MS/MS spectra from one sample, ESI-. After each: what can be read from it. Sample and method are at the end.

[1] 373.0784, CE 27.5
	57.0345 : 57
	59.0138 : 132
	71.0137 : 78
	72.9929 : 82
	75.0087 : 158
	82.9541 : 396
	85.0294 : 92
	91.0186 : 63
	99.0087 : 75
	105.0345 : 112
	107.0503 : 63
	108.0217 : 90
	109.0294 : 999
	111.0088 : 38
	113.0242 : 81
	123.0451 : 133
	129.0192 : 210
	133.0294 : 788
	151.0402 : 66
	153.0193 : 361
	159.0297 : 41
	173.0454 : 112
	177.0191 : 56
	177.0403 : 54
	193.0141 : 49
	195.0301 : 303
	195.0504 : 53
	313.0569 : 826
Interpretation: Ion formula C15H17O11-; adduct and structure open. Confidence 0.99.
Fragment ions: 57.0345 C3H5O- | 59.0138 C2H3O2- | 71.0137 C3H3O2- | 72.9929 C2HO3- | 75.0087 C2H3O3- | 85.0294 C4H5O2- | 99.0087 C4H3O3- | 105.0345 C7H5O- | 107.0503 C7H7O- | 109.0294 C6H5O2- | 113.0242 C5H5O3- | 123.0451 C7H7O2- | 129.0192 C5H5O4- | 133.0294 C8H5O2- | 151.0402 C8H7O3- | 153.0193 C7H5O4- | 159.0297 C6H7O5- | 173.0454 C7H9O5- | 177.0191 C9H5O4- | 177.0403 C6H9O6- | 193.0141 C9H5O5- | 195.0301 C9H7O5- | 195.0504 C6H11O7- | 313.0569 C13H13O9-

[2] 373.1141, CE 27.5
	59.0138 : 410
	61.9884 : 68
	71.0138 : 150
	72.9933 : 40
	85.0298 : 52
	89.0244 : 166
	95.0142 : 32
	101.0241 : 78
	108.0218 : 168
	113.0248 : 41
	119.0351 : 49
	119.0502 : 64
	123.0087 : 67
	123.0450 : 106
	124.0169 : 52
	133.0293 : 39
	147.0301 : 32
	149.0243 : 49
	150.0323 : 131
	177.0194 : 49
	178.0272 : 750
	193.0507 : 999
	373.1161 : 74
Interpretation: Ion C16H21O10-, likely [M-H]- of C16H22O10; structure open. Class: Organooxygen compounds. Confidence 0.99.
Candidates for C16H22O10 [M-H]-, with the chance of each: COc1cc(C(=O)C(O)COC2OC(CO)C(O)C(O)C2O)ccc1O (in silico), p=0.15 | COc1cc(C(=O)C(CO)OC2OC(CO)C(O)C(O)C2O)ccc1O (in silico), p=0.06 | something else, p=0.79
Fragment ions: 59.0138 C2H3O2- | 71.0138 C3H3O2- | 72.9933 C2HO3- | 85.0298 C4H5O2- | 89.0244 C3H5O3- | 101.0241 C4H5O3- | 108.0218 C6H4O2-• | 113.0248 C5H5O3- | 119.0351 C4H7O4- | 119.0502 C8H7O- | 123.0450 C7H7O2- | 149.0243 C8H5O3- | 150.0323 C8H6O3-• | 177.0194 C9H5O4- | 178.0272 C9H6O4-• | 193.0507 C10H9O4- | 373.1161 C16H21O10- precursor

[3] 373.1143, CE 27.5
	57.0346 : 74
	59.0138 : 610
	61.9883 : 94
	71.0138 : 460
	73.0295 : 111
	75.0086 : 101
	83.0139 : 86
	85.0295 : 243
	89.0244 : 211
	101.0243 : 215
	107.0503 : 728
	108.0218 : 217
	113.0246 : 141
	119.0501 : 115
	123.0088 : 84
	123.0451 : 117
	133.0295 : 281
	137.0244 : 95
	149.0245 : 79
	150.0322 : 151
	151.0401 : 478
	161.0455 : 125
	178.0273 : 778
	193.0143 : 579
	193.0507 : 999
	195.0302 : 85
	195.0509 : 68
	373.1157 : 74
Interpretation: Ion formula probably C16H21O10-. Confidence 0.76.
Fragment ions: 57.0346 C3H5O- | 59.0138 C2H3O2- | 71.0138 C3H3O2- | 73.0295 C3H5O2- | 75.0086 C2H3O3- | 83.0139 C4H3O2- | 85.0295 C4H5O2- | 89.0244 C3H5O3- | 101.0243 C4H5O3- | 107.0503 C7H7O- | 108.0218 C6H4O2-• | 113.0246 C5H5O3- | 119.0501 C8H7O- | 123.0451 C7H7O2- | 133.0295 C8H5O2- | 137.0244 C7H5O3- | 149.0245 C8H5O3- | 150.0322 C8H6O3-• | 151.0401 C8H7O3- | 161.0455 C6H9O5- | 178.0273 C9H6O4-• | 193.0143 C9H5O5- | 193.0507 C10H9O4- | 195.0302 C9H7O5- | 195.0509 C6H11O7- | 373.1157 C16H21O10- precursor

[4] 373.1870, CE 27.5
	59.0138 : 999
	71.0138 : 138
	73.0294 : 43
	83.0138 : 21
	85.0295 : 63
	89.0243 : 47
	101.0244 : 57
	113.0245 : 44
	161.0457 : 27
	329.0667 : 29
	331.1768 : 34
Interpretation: Ion C18H29O8-, likely [M-H]- of C18H30O8; structure open. Confidence 0.96.
Fragment ions: 59.0138 C2H3O2- | 71.0138 C3H3O2- | 73.0294 C3H5O2- | 85.0295 C4H5O2- | 89.0243 C3H5O3- | 101.0244 C4H5O3- | 113.0245 C5H5O3-

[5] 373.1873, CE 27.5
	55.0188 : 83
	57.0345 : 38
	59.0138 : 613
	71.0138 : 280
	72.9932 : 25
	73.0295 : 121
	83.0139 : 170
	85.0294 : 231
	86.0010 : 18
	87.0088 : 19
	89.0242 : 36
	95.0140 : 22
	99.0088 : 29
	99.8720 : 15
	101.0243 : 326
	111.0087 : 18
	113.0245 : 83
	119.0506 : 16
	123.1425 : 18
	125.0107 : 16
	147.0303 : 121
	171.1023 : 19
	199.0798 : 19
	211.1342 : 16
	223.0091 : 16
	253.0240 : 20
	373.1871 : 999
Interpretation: Formula C18H30O8, ion [M-H]-. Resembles 2-[2-[(Z)-pent-2-enyl]-3-[3,4,5-trihydroxy-6-(hydroxymethyl)oxan-2-yl]oxycyclopentyl]acetic acid (CCC=CCC1C(CC(=O)O)CCC1OC1OC(CO)C(O)C(O)C1O) but not peak for peak; possibly an isomer. Compound class: Fatty Acyls.
Fragment ions: 55.0188 C3H3O- | 57.0345 C3H5O- | 59.0138 C2H3O2- | 71.0138 C3H3O2- | 72.9932 C2HO3- | 83.0139 C4H3O2- | 85.0294 C4H5O2- | 89.0242 C3H5O3- | 95.0140 C5H3O2- | 101.0243 C4H5O3- | 113.0245 C5H5O3- | 373.1871 C18H29O8- precursor

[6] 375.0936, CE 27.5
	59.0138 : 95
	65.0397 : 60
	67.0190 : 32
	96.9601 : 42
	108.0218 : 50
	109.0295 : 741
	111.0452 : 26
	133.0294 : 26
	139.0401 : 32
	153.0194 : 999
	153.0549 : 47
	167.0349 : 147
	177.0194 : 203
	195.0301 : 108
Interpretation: Ion C15H19O11-, likely [M+CH3COO]- of C13H16O9; structure open. Confidence 0.85.
Fragment ions: 59.0138 C2H3O2- | 65.0397 C5H5- | 109.0295 C6H5O2- | 153.0194 C7H5O4- | 153.0549 C8H9O3- | 167.0349 C8H7O4- | 177.0194 C9H5O4- | 195.0301 C9H7O5-

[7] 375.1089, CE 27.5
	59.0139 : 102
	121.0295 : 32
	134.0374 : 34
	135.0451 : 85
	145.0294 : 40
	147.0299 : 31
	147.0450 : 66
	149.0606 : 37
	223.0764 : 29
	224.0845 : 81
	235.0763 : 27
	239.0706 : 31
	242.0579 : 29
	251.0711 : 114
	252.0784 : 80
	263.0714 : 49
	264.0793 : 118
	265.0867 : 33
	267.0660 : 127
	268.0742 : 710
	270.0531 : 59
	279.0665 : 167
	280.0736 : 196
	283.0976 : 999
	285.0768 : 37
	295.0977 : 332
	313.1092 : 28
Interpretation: Ion formula probably C19H19O8-. Confidence 0.65.
Fragment ions: 59.0139 C2H3O2- | 135.0451 C8H7O2- | 145.0294 C9H5O2- | 147.0450 C9H7O2- | 251.0711 C16H11O3- | 263.0714 C17H11O3- | 264.0793 C17H12O3-• | 267.0660 C16H11O4- | 268.0742 C16H12O4-• | 279.0665 C17H11O4- | 280.0736 C17H12O4-• | 283.0976 C17H15O4- | 295.0977 C18H15O4-

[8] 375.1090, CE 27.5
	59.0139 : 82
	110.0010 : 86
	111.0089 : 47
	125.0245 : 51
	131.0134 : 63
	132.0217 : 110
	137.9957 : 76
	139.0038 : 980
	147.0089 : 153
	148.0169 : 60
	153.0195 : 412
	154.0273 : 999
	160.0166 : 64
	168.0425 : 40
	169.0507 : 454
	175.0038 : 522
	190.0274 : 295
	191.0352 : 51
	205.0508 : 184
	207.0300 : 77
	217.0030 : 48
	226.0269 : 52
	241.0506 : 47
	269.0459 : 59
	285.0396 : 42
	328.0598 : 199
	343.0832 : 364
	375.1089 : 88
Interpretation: Ion C19H19O8-, likely [M-H]- of C19H20O8; structure open. Confidence 0.99.
Fragment ions: 59.0139 C2H3O2- | 111.0089 C5H3O3- | 125.0245 C6H5O3- | 153.0195 C7H5O4- | 154.0273 C7H6O4-• | 169.0507 C8H9O4- | 190.0274 C10H6O4-• | 191.0352 C10H7O4- | 205.0508 C11H9O4- | 207.0300 C10H7O5- | 241.0506 C14H9O4- | 269.0459 C15H9O5- | 328.0598 C17H12O7-• | 343.0832 C18H15O7- | 375.1089 C19H19O8- precursor

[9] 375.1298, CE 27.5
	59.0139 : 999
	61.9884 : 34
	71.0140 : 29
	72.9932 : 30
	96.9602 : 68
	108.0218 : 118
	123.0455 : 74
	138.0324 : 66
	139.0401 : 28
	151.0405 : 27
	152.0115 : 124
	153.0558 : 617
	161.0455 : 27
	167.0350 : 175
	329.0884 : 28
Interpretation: Ion formula C16H23O10-; adduct and structure open. Class: Organooxygen compounds. Confidence 1.00.
Fragment ions: 59.0139 C2H3O2- | 108.0218 C6H4O2-• | 123.0455 C7H7O2- | 152.0115 C7H4O4-• | 153.0558 C8H9O3- | 167.0350 C8H7O4-

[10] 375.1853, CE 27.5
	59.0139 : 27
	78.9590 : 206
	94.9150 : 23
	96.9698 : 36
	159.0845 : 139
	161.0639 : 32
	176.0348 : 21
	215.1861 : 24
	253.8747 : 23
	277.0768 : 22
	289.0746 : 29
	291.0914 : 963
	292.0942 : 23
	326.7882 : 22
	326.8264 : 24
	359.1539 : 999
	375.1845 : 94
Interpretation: Not annotated.

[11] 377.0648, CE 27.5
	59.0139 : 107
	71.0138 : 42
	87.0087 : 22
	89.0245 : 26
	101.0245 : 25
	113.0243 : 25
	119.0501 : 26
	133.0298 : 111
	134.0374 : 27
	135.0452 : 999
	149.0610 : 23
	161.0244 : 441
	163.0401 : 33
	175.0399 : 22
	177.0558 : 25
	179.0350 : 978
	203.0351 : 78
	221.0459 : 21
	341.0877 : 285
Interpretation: Ion C15H18ClO9-, likely [M+Cl]- of C15H18O9; structure open. Confidence 0.91.
Fragment ions: 59.0139 C2H3O2- | 71.0138 C3H3O2- | 133.0298 C8H5O2- | 135.0452 C8H7O2- | 161.0244 C9H5O3- | 179.0350 C9H7O4- | 203.0351 C11H7O4- | 341.0877 C15H17O9-

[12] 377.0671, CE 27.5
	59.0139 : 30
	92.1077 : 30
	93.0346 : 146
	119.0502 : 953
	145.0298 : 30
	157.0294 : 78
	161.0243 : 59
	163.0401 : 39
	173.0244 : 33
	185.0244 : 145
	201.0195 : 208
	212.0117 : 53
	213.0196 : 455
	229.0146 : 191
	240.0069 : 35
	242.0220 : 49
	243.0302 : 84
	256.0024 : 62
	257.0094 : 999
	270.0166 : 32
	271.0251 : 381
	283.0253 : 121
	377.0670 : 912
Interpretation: Ion C21H13O7-, likely [M-H]- of C21H14O7; structure open. Class: Flavonoids. Confidence 0.97.
Candidates for C21H14O7 [M-H]-, with the chance of each: Anastatin a, O=C1CC(c2ccc(O)cc2)Oc2cc3oc4cc(O)c(O)cc4c3c(O)c21, p=0.10 | Anastatin b, O=C1CC(c2ccc(O)cc2)Oc2c1c(O)cc1oc3cc(O)c(O)cc3c21, p=0.08 | O=C1CC(c2ccc(O)cc2)Oc2c1c(O)cc1c2oc2cc(O)c(O)cc21, p=0.04 | something else, p=0.78
Fragment ions: 93.0346 C6H5O- | 161.0243 C9H5O3- | 243.0302 C13H7O5- | 377.0670 C21H13O7- precursor

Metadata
Species named by the depositors: Alsophila spinulosa
MS platform: Q Exactive
Dataset: Reference metabolome of Alsophila spinulosa, several tissues, redundant spectra removed
